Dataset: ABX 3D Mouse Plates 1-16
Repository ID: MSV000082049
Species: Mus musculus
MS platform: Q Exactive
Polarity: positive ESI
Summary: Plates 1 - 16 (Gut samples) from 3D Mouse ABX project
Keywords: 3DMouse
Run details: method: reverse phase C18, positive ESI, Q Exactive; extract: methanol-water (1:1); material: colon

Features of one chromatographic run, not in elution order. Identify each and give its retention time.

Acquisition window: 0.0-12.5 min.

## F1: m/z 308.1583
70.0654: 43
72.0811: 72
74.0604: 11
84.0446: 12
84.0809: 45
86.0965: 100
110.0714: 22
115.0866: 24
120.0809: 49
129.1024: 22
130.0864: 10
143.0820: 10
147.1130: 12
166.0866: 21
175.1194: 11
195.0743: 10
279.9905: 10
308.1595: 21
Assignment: C15H22N3O4+; most likely C15H21N3O4 as [M+H]+. No structure assigned. Eluted at 1.2 min.
Assigned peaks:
70.0654: C4H8N+
72.0811: C4H10N+
74.0604: C3H8NO+
84.0446: C4H6NO+
84.0809: C5H10N+
86.0965: C5H12N+
110.0714: C5H8N3+ (C10H14O4 lost)
115.0866: C5H11N2O+ (C10H11NO3 lost)
120.0809: C8H10N+ (C7H12N2O4 lost)
130.0864: C6H12NO2+ (C9H10N2O2 lost)
143.0820: C6H11N2O2+ (C9H11NO2 lost)
147.1130: C6H15N2O2+ (C9H7NO2 lost)
166.0866: C9H12NO2+ (C6H10N2O2 lost)
308.1595: C15H22N3O4+ precursor

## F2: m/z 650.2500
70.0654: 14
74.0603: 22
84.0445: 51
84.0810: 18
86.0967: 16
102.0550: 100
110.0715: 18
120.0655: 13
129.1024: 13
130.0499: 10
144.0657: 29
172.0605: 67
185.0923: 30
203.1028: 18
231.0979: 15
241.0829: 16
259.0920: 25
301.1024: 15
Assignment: C25H40N5O15+; most likely C25H39N5O15 as [M+H]+. No structure assigned. Class: Polypeptides. Eluted at 0.5 min.
Assigned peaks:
70.0654: C4H8N+
74.0603: C3H8NO+
84.0445: C4H6NO+
84.0810: C5H10N+
86.0967: C5H12N+
102.0550: C4H8NO2+
110.0715: C5H8N3+
120.0655: C4H10NO3+
130.0499: C5H8NO3+
144.0657: C6H10NO3+
172.0605: C7H10NO4+
185.0923: C8H13N2O3+
203.1028: C8H15N2O4+
231.0979: C9H15N2O5+
241.0829: C10H13N2O5+
259.0920: C10H15N2O6+
Candidates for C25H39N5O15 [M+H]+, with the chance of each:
0.19 CC(=O)NC(CCC(=O)O)C(=O)NC(CCC(=O)O)C(=O)NC(CCC(=O)O)C(=O)NC(C(=O)NC(C(=O)O)C(C)O)C(C)O (in silico)
0.81 something else

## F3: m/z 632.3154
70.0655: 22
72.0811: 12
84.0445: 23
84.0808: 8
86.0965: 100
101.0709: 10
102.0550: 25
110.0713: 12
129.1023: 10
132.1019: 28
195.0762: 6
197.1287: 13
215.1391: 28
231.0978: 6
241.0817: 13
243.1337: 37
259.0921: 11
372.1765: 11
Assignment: C27H46N5O12+; most likely C27H45N5O12 as [M+H]+. No structure assigned. Eluted at 2.6 min.
Assigned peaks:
70.0655: C4H8N+
72.0811: C4H10N+
84.0445: C4H6NO+
84.0808: C5H10N+
86.0965: C5H12N+
101.0709: C4H9N2O+
102.0550: C4H8NO2+
110.0713: C5H8N3+
132.1019: C6H14NO2+
195.0762: C9H11N2O3+
197.1287: C10H17N2O2+
215.1391: C10H19N2O3+
231.0978: C9H15N2O5+
241.0817: C10H13N2O5+
243.1337: C11H19N2O4+
259.0921: C10H15N2O6+
372.1765: C16H26N3O7+

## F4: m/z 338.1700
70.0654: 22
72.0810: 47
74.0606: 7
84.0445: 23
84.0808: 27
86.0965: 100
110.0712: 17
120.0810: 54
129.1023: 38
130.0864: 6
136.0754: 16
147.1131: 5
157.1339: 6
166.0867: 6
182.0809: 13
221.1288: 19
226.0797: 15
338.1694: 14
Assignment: C16H24N3O5+; most likely C16H23N3O5 as [M+H]+. No structure assigned. Eluted at 0.9 min.
Assigned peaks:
70.0654: C4H8N+
72.0810: C4H10N+
74.0606: C3H8NO+
84.0445: C4H6NO+
84.0808: C5H10N+
86.0965: C5H12N+
110.0712: C5H8N3+
120.0810: C8H10N+
130.0864: C6H12NO2+
136.0754: C8H10NO+
147.1131: C6H15N2O2+ (C10H9NO3 lost)
157.1339: C8H17N2O+ (C8H7NO4 lost)
166.0867: C9H12NO2+ (C7H12N2O3 lost)
182.0809: C9H12NO3+ (C7H12N2O2 lost)
221.1288: C12H17N2O2+ (C4H7NO3 lost)
338.1694: C16H24N3O5+ precursor

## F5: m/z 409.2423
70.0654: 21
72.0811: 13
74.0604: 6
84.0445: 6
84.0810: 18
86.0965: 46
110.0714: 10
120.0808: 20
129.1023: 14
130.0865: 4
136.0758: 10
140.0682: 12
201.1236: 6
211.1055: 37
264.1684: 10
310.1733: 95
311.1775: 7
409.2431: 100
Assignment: C18H34N4NaO5+; most likely C18H34N4O5 as [M+Na]+. No structure assigned. Class: Polypeptides. Another ion of the same compound would help confirm this. Eluted at 2.1 min.
Assigned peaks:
70.0654: C4H8N+
72.0811: C4H10N+
74.0604: C3H8NO+
84.0445: C4H6NO+
84.0810: C5H10N+
86.0965: C5H12N+
110.0714: C5H8N3+
120.0808: C8H10N+
130.0865: C6H12NO2+
136.0758: C8H10NO+
140.0682: C5H11NNaO2+
201.1236: C9H17N2O3+
211.1055: C8H16N2NaO3+ (C10H18N2O2 lost)
264.1684: C12H23N3NaO2+ (C6H11NO3 lost)
310.1733: C13H25N3NaO4+ (C5H9NO lost)
409.2431: C18H34N4NaO5+ precursor

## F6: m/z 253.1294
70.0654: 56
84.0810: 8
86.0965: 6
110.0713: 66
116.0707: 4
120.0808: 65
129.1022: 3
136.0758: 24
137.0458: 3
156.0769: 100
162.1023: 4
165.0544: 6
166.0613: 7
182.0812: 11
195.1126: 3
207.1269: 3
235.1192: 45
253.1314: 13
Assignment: Ion formula C11H17N4O3+; adduct and structure open. Class: Carboxylic acids and derivatives. Eluted at 0.5 min.
Assigned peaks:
70.0654: C4H8N+ (C7H9N3O3 lost)
84.0810: C5H10N+ (C6H7N3O3 lost)
86.0965: C5H12N+ (C6H5N3O3 lost)
110.0713: C5H8N3+ (C6H9NO3 lost)
120.0808: C8H10N+ (C3H7N3O3 lost)
136.0758: C8H10NO+ (C3H7N3O2 lost)
156.0769: C6H10N3O2+ (C5H7NO lost)
165.0544: C9H9O3+ (C2H8N4 lost)
166.0613: C7H8N3O2+ (C4H9NO lost)
182.0812: C9H12NO3+ (C2H5N3 lost)
235.1192: C11H15N4O2+ (H2O lost)
253.1314: C11H17N4O3+ precursor

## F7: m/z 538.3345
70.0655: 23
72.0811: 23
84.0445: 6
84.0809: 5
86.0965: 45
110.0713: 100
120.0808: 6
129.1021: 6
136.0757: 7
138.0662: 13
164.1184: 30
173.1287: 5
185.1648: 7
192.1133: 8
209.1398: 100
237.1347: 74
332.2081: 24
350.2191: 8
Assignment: C25H44N7O6+; most likely C25H43N7O6 as [M+H]+. No structure assigned. Class: Polypeptides. Eluted at 2.6 min.
Assigned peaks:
70.0655: C4H8N+
72.0811: C4H10N+
84.0445: C4H6NO+
84.0809: C5H10N+
86.0965: C5H12N+
110.0713: C5H8N3+
120.0808: C8H10N+
136.0757: C8H10NO+
138.0662: C6H8N3O+
164.1184: C9H14N3+
173.1287: C8H17N2O2+
185.1648: C10H21N2O+
192.1133: C10H14N3O+
209.1398: C10H17N4O+
237.1347: C11H17N4O2+
350.2191: C17H28N5O3+ (C8H16N2O3 lost)

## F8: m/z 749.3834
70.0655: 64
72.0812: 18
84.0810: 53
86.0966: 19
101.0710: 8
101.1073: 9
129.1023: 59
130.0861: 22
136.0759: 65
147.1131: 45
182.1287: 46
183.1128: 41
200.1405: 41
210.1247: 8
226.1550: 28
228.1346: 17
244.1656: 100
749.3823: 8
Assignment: C34H53N8O11+; most likely C34H52N8O11 as [M+H]+. No structure assigned. Class: Polypeptides. Eluted at 0.5 min.
Assigned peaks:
70.0655: C4H8N+
72.0812: C4H10N+
84.0810: C5H10N+
86.0966: C5H12N+
101.0710: C4H9N2O+
101.1073: C5H13N2+
130.0861: C6H12NO2+
136.0759: C8H10NO+
147.1131: C6H15N2O2+
182.1287: C9H16N3O+
183.1128: C9H15N2O2+
210.1247: C10H16N3O2+
226.1550: C11H20N3O2+
228.1346: C10H18N3O3+
244.1656: C11H22N3O3+
749.3823: C34H53N8O11+ precursor

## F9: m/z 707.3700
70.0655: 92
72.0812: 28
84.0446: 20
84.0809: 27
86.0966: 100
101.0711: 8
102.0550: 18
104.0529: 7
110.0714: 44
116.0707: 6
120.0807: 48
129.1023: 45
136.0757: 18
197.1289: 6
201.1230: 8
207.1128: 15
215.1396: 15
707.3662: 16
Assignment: Ion formula C30H52N8NaO10+; adduct and structure open. Another ion of the same compound would help confirm this. Eluted at 2.7 min.
Assigned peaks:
70.0655: C4H8N+
72.0812: C4H10N+
84.0446: C4H6NO+
84.0809: C5H10N+
86.0966: C5H12N+
101.0711: C4H9N2O+
102.0550: C4H8NO2+
110.0714: C5H8N3+
116.0707: C5H10NO2+
120.0807: C8H10N+
136.0757: C8H10NO+
197.1289: C10H17N2O2+
201.1230: C9H17N2O3+
207.1128: C11H15N2O2+
215.1396: C10H19N2O3+
707.3662: C30H52N8NaO10+ precursor

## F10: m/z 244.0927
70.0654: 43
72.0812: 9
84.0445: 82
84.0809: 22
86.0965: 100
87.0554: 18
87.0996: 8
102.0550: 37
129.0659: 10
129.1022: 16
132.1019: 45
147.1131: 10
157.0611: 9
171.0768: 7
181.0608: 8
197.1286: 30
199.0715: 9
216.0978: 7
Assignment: Ion formula C9H14N3O5+; adduct and structure open. Class: Carboxylic acids and derivatives. Eluted at 0.7 min.
Assigned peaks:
70.0654: C4H8N+ (C5H6N2O5 lost)
72.0812: C4H10N+ (C5H4N2O5 lost)
84.0445: C4H6NO+ (C5H8N2O4 lost)
84.0809: C5H10N+ (C4H4N2O5 lost)
86.0965: C5H12N+ (C4H2N2O5 lost)
87.0554: C3H7N2O+ (C6H7NO4 lost)
102.0550: C4H8NO2+ (C5H6N2O3 lost)
129.0659: C5H9N2O2+ (C4H5NO3 lost)
132.1019: C6H14NO2+ (C3N2O3 lost)
157.0611: C6H9N2O3+ (C3H5NO2 lost)
171.0768: C7H11N2O3+ (C2H3NO2 lost)
181.0608: C8H9N2O3+ (CH5NO2 lost)
199.0715: C8H11N2O4+ (CH3NO lost)
216.0978: C8H14N3O4+ (CO lost)

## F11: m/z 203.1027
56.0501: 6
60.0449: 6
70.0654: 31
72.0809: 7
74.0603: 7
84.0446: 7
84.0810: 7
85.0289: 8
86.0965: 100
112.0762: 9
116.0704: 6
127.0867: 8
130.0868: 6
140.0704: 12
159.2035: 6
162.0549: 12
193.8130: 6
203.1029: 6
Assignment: Ion formula C8H15N2O4+; adduct and structure open. Class: Carboxylic acids and derivatives. Eluted at 1.4 min.
Assigned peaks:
56.0501: C3H6N+ (C5H9NO4 lost)
60.0449: C2H6NO+ (C6H9NO3 lost)
70.0654: C4H8N+ (C4H7NO4 lost)
72.0809: C4H10N+ (C4H5NO4 lost)
74.0603: C3H8NO+ (C5H7NO3 lost)
84.0446: C4H6NO+ (C4H9NO3 lost)
84.0810: C5H10N+ (C3H5NO4 lost)
85.0289: C4H5O2+ (C4H10N2O2 lost)
86.0965: C5H12N+ (C3H3NO4 lost)
112.0762: C6H10NO+ (C2H5NO3 lost)
116.0704: C5H10NO2+ (C3H5NO2 lost)
127.0867: C6H11N2O+ (C2H4O3 lost)
130.0868: C6H12NO2+ (C2H3NO2 lost)
140.0704: C7H10NO2+ (CH5NO2 lost)
203.1029: C8H15N2O4+ precursor

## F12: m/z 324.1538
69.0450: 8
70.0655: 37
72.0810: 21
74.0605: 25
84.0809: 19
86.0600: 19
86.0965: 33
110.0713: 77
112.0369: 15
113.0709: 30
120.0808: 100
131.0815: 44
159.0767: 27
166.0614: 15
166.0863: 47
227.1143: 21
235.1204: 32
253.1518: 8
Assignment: C15H22N3O5+; most likely C15H21N3O5 as [M+H]+. No structure assigned. Eluted at 0.9 min.
Assigned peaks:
69.0450: C3H5N2+
70.0655: C4H8N+
72.0810: C4H10N+
74.0605: C3H8NO+
84.0809: C5H10N+
86.0600: C4H8NO+
86.0965: C5H12N+
110.0713: C5H8N3+
113.0709: C5H9N2O+
120.0808: C8H10N+
131.0815: C5H11N2O2+ (C10H11NO3 lost)
159.0767: C6H11N2O3+ (C9H11NO2 lost)
166.0614: C7H8N3O2+ (C8H14O3 lost)
166.0863: C9H12NO2+ (C6H10N2O3 lost)
227.1143: C11H17NO4+•
235.1204: C13H17NO3+•
Candidates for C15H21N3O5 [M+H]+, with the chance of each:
0.22 Ala-Ser-Phe, CC(N)C(=O)NC(CO)C(=O)NC(Cc1ccccc1)C(=O)O
0.03 Gly-Thr-Phe, CC(O)C(NC(=O)CN)C(=O)NC(Cc1ccccc1)C(=O)O
0.75 something else
